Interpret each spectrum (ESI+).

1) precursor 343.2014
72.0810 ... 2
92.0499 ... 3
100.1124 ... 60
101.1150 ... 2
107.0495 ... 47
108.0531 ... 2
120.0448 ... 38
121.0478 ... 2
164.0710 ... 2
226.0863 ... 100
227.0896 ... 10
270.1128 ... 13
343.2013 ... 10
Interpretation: Main product ions: 226.0863 C14H12NO2+, 100.1124 C6H14N+. C20H27N2O3+; most likely C20H26N2O3 as [M+H]+. No structure assigned. Likely class: Benzene and substituted derivatives. RT = 5.6 min

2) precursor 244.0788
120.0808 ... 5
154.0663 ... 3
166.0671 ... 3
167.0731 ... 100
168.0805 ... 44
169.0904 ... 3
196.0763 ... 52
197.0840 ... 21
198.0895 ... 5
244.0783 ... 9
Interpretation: C14H14NOS+; most likely C14H13NOS as [M+H]+. No structure assigned. RT = 5.7 min

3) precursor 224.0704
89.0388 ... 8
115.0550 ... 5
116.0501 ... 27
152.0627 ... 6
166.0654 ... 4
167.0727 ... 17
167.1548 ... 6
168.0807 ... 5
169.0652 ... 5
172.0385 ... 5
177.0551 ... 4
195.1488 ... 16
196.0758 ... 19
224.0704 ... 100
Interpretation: Main product ions: 196.0758 C13H10NO+, 169.0652 C12H9O+, 168.0807 C12H10N+, 116.0501 C8H6N+, 115.0550 C9H7+, 89.0388 C7H5+. Composition C14H10NO2+; not identified further. RT = 5.8 min

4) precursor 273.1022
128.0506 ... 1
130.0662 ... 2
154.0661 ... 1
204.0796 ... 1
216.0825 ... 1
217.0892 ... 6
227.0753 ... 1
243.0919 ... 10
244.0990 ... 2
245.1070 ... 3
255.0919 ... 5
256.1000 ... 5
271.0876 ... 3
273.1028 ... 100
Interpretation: C18H13N2O+; most likely C18H12N2O as [M+H]+. No structure assigned. RT = 5.8 min.
Ranked candidates for C18H12N2O [M+H]+: 3-(quinolin-6-ylmethylidene)-1H-indol-2-one, O=C1Nc2ccccc2C1=Cc1ccc2ncccc2c1: 7% | 3-(quinolin-4-ylmethylidene)-1H-indol-2-one, O=C1Nc2ccccc2C1=Cc1ccnc2ccccc12: 4% | none of these: 89%

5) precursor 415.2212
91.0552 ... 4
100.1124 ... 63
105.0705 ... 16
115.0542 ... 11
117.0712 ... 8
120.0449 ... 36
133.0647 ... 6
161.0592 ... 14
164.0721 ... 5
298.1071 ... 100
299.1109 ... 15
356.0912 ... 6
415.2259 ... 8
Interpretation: Peaks explained: 298.1071 C17H16NO4+, 100.1124 C6H14N+. C23H31N2O5+; most likely C23H30N2O5 as [M+H]+. No structure assigned. Likely class: Benzene and substituted derivatives. RT = 5.9 min

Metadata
MS platform: ESI-qQTOF Impact II
Preparation in this study: Cultures 7 days at 28 C, ethyl acetate extraction; 2 ul injected on BEH C18 column, water/acetonitrile gradient with formic acid; Bruker Impact II QqTOF, positive mode, data-dependent MS/MS.
Medium: A1
Extract: ethyl acetate crude extract
Run type: medium control
Method: positive mode UPLC-MS/MS
Study: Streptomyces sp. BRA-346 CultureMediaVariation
Keywords: Marine Bacteria, Epoxyketone peptides, Proteasome inhibitors, Lipopeptides, Metabolomics, NP3_MS_Workflow
Accession: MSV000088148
